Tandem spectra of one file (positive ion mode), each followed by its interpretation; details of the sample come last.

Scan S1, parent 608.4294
Peak: 467.407, Intensity: 100 C29H55O4+ / Peak: 313.271, Intensity: 4 / Peak: 310.309, Intensity: 5 C20H40NO+ / Peak: 282.278, Intensity: 8 C18H36NO+ / Peak: 239.237, Intensity: 8 C16H31O+ / Peak: 229.178, Intensity: 3 / Peak: 198.185, Intensity: 5 C12H24NO+ / Peak: 155.142, Intensity: 19 C10H19O+ / Peak: 137.132, Intensity: 5 C10H17+ / Peak: 123.117, Intensity: 4 / Peak: 109.101, Intensity: 7 C8H13+ / Peak: 97.101, Intensity: 4 / Peak: 95.085, Intensity: 13 C7H11+ / Peak: 85.101, Intensity: 6 C6H13+ / Peak: 83.085, Intensity: 5 C6H11+ / Peak: 81.069, Intensity: 6 C6H9+ / Peak: 71.085, Intensity: 7 C5H11+ / Peak: 57.070, Intensity: 3
Assignment: [M+H]+ of PE 26:0, C31H62NO8P (rule-based lipid annotation). Only the total of carbons and double bonds is known. RT 633 s.

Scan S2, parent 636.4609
Peak: 587.170, Intensity: 5 / Peak: 515.823, Intensity: 6 / Peak: 495.440, Intensity: 29 C31H59O4+ / Peak: 476.001, Intensity: 5 / Peak: 434.085, Intensity: 5 / Peak: 310.310, Intensity: 25 C20H40NO+ / Peak: 309.278, Intensity: 85 C20H37O2+ / Peak: 286.744, Intensity: 5 / Peak: 283.262, Intensity: 100 C18H35O2+ / Peak: 260.279, Intensity: 6 / Peak: 241.836, Intensity: 6 / Peak: 162.008, Intensity: 6 / Peak: 132.138, Intensity: 5 C7H18NO+ / Peak: 78.922, Intensity: 5 / Peak: 55.919, Intensity: 5 / Peak: 51.998, Intensity: 4
Assignment: Lipid PE 28:0 (C33H66NO8P, [M+H]+); chains and positions are not fixed. RT 634 s.

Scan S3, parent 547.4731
Peak: 547.471, Intensity: 74 precursor / Peak: 237.221, Intensity: 77 C16H29O+ / Peak: 219.210, Intensity: 38 C16H27+ / Peak: 177.163, Intensity: 7 C13H21+ / Peak: 163.148, Intensity: 14 C12H19+ / Peak: 153.127, Intensity: 15 C10H17O+ / Peak: 151.148, Intensity: 9 C11H19+ / Peak: 149.132, Intensity: 42 C11H17+ / Peak: 139.111, Intensity: 8 C9H15O+ / Peak: 137.132, Intensity: 34 C10H17+ / Peak: 135.116, Intensity: 100 C10H15+ / Peak: 123.116, Intensity: 45 C9H15+ / Peak: 121.101, Intensity: 98 C9H13+ / Peak: 111.116, Intensity: 33 C8H15+ / Peak: 111.080, Intensity: 7 C7H11O+ / Peak: 109.101, Intensity: 43 C8H13+ / Peak: 107.085, Intensity: 31 C8H11+ / Peak: 97.101, Intensity: 65 C7H13+ / Peak: 97.064, Intensity: 6 C6H9O+ / Peak: 95.085, Intensity: 85 C7H11+ / Peak: 93.069, Intensity: 25 C7H9+ / Peak: 85.064, Intensity: 6 C5H9O+ / Peak: 83.085, Intensity: 65 C6H11+ / Peak: 81.069, Intensity: 79 C6H9+ / Peak: 79.054, Intensity: 11 C6H7+ / Peak: 71.085, Intensity: 7 C5H11+ / Peak: 69.069, Intensity: 52 C5H9+ / Peak: 67.054, Intensity: 30 C5H7+
Assignment: The ion is C35H63O4+. RT 644 s.

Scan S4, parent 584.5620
Peak: 566.548, Intensity: 100 C36H72NO3+ (loss of H2O) / Peak: 548.538, Intensity: 42 C36H70NO2+ (loss of 2 H2O) / Peak: 530.526, Intensity: 4 C36H68NO+ (loss of 3 H2O) / Peak: 340.320, Intensity: 13 C21H42NO2+ / Peak: 324.289, Intensity: 4 / Peak: 322.309, Intensity: 4 / Peak: 316.320, Intensity: 12 C19H42NO2+ / Peak: 298.309, Intensity: 85 C19H40NO+ / Peak: 286.272, Intensity: 4 C17H36NO2+ / Peak: 284.293, Intensity: 5 C18H38NO+ / Peak: 280.299, Intensity: 47 C19H38N+ / Peak: 268.300, Intensity: 5 C18H38N+ / Peak: 268.263, Intensity: 22 C17H34NO+ / Peak: 251.236, Intensity: 5 C17H31O+ / Peak: 233.226, Intensity: 4 C17H29+ / Peak: 177.112, Intensity: 7 / Peak: 133.085, Intensity: 28 / Peak: 123.116, Intensity: 3 / Peak: 109.100, Intensity: 4 / Peak: 97.101, Intensity: 4 / Peak: 95.085, Intensity: 6 C7H11+ / Peak: 89.059, Intensity: 24 / Peak: 81.069, Intensity: 4 / Peak: 71.085, Intensity: 3 / Peak: 60.044, Intensity: 5 C2H6NO+
Assignment: Ion C36H74NO4+, likely [M+H]+ of C36H73NO4; structure open. Class: Sphingolipids. RT 652 s.

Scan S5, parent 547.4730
Peak: 547.471, Intensity: 69 precursor / Peak: 237.221, Intensity: 83 C16H29O+ / Peak: 219.210, Intensity: 40 C16H27+ / Peak: 163.147, Intensity: 14 C12H19+ / Peak: 153.127, Intensity: 14 C10H17O+ / Peak: 151.148, Intensity: 9 C11H19+ / Peak: 149.132, Intensity: 43 C11H17+ / Peak: 139.111, Intensity: 8 C9H15O+ / Peak: 137.132, Intensity: 36 C10H17+ / Peak: 135.116, Intensity: 100 C10H15+ / Peak: 123.116, Intensity: 49 C9H15+ / Peak: 121.101, Intensity: 98 C9H13+ / Peak: 111.116, Intensity: 34 C8H15+ / Peak: 111.080, Intensity: 8 C7H11O+ / Peak: 109.101, Intensity: 51 C8H13+ / Peak: 107.085, Intensity: 31 C8H11+ / Peak: 97.101, Intensity: 63 C7H13+ / Peak: 97.064, Intensity: 8 C6H9O+ / Peak: 95.085, Intensity: 86 C7H11+ / Peak: 93.069, Intensity: 28 C7H9+ / Peak: 83.085, Intensity: 65 C6H11+ / Peak: 81.069, Intensity: 83 C6H9+ / Peak: 79.054, Intensity: 13 C6H7+ / Peak: 71.085, Intensity: 10 C5H11+ / Peak: 69.069, Intensity: 51 C5H9+ / Peak: 67.054, Intensity: 30 C5H7+ / Peak: 57.070, Intensity: 7 C4H9+ / Peak: 55.054, Intensity: 9 C4H7+
Assignment: The ion is C35H63O4+. RT 656 s.

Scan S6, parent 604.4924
Peak: 604.489, Intensity: 100 precursor / Peak: 567.661, Intensity: 1 / Peak: 507.360, Intensity: 1 / Peak: 364.272, Intensity: 2 / Peak: 363.268, Intensity: 18 / Peak: 362.265, Intensity: 35 C20H37NNaO3+ / Peak: 315.208, Intensity: 1 / Peak: 275.126, Intensity: 1 / Peak: 221.017, Intensity: 1
Assignment: Ion C35H67NNaO5+, likely [M+Na]+ of C35H67NO5; structure open. Class: Carboxylic acids and derivatives. This ion alone may not settle the call. RT 663 s.

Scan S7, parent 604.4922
Peak: 604.489, Intensity: 100 precursor / Peak: 447.306, Intensity: 2 / Peak: 364.271, Intensity: 6 / Peak: 363.269, Intensity: 49 / Peak: 362.266, Intensity: 60 C20H37NNaO3+
Assignment: Ion C35H67NNaO5+, likely [M+Na]+ of C35H67NO5; structure open. This ion alone may not settle the call. RT 664 s.

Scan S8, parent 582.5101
Peak: 358.293, Intensity: 11 C20H40NO4+ / Peak: 340.283, Intensity: 62 C20H38NO3+ / Peak: 316.340, Intensity: 6 / Peak: 311.291, Intensity: 10 / Peak: 308.257, Intensity: 12 C19H34NO2+ / Peak: 304.022, Intensity: 8 / Peak: 283.262, Intensity: 100 C18H35O2+ / Peak: 280.262, Intensity: 17 C18H34NO+ / Peak: 255.231, Intensity: 90 C16H31O2+ / Peak: 233.225, Intensity: 7 C17H29+ / Peak: 227.199, Intensity: 14 / Peak: 224.142, Intensity: 7 C16H18N+ / Peak: 150.027, Intensity: 6 / Peak: 124.991, Intensity: 6 / Peak: 111.117, Intensity: 6 C8H15+ / Peak: 95.085, Intensity: 7 C7H11+ / Peak: 90.055, Intensity: 85 C3H8NO2+ / Peak: 85.101, Intensity: 6 C6H13+ / Peak: 76.056, Intensity: 6 / Peak: 73.975, Intensity: 6 / Peak: 68.995, Intensity: 5 / Peak: 58.038, Intensity: 6
Assignment: Ion C35H68NO5+, likely [M+H]+ of C35H67NO5; structure open. RT 665 s.
Structure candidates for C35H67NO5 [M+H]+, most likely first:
COC(=O)CNC(=O)CC(CCCCCCCCCCCC(C)C)OC(=O)CCCCCCCCCCCC(C)C (in silico) (0.16)
not listed (0.84)

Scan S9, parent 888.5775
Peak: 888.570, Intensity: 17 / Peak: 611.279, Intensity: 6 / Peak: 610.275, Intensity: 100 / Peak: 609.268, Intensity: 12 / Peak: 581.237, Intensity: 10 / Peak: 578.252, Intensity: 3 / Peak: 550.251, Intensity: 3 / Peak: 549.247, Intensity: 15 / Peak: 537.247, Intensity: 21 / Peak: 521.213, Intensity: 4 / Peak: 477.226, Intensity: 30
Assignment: No confident match or formula. RT 676 s.

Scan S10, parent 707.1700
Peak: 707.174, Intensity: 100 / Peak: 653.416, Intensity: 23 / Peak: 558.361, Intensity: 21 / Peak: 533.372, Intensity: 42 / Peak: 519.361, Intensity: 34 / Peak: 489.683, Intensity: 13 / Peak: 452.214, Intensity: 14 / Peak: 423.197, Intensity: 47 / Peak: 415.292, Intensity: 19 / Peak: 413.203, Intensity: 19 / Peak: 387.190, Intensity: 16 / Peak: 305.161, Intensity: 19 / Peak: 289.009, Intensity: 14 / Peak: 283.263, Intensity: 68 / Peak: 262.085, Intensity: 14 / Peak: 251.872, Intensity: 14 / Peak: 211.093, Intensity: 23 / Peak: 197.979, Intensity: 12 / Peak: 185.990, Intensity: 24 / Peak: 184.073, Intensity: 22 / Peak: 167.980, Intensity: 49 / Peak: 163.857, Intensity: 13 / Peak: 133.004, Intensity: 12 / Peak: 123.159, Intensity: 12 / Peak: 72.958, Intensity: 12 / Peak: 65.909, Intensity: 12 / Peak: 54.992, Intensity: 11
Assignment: No confident match or formula. RT 678 s.

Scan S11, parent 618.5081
Peak: 618.504, Intensity: 100 precursor / Peak: 377.285, Intensity: 1 / Peak: 376.281, Intensity: 7 C21H39NNaO3+ / Peak: 363.269, Intensity: 4 / Peak: 362.265, Intensity: 21 C20H37NNaO3+ / Peak: 348.250, Intensity: 2 C19H35NNaO3+
Assignment: Ion C36H69NNaO5+, likely [M+Na]+ of C36H69NO5; structure open. RT 737 s.
Structure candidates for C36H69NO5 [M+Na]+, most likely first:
2-(3-hexadecanoyloxyoctadecanoylamino)acetic acid, CCCCCCCCCCCCCCCC(=O)OC(CCCCCCCCCCCCCCC)CC(=O)NCC(=O)O (0.19)
not listed (0.81)

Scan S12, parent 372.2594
Peak: 327.201, Intensity: 31 C14H31O8+ (loss of C2H7N) / Peak: 312.195, Intensity: 4 / Peak: 284.208, Intensity: 5 / Peak: 268.874, Intensity: 5 / Peak: 239.149, Intensity: 7 C10H23O6+ / Peak: 177.111, Intensity: 25 C8H17O4+ / Peak: 159.141, Intensity: 5 / Peak: 134.089, Intensity: 7 / Peak: 133.085, Intensity: 100 / Peak: 117.054, Intensity: 22 C5H9O3+ / Peak: 107.070, Intensity: 4 C4H11O3+ / Peak: 90.063, Intensity: 5 / Peak: 89.059, Intensity: 76 C4H9O2+ / Peak: 76.094, Intensity: 4
Assignment: Ion C16H38NO8+, likely [M+NH4]+ of C16H34O8; structure open. RT 859 s.
Structure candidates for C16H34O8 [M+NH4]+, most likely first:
CCOCCOCCOCCOCCOCCOCCOCCO (0.30)
not listed (0.70)

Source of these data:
Acquired on: LTQ Orbitrap Elite
Run type: pooled QC
Title: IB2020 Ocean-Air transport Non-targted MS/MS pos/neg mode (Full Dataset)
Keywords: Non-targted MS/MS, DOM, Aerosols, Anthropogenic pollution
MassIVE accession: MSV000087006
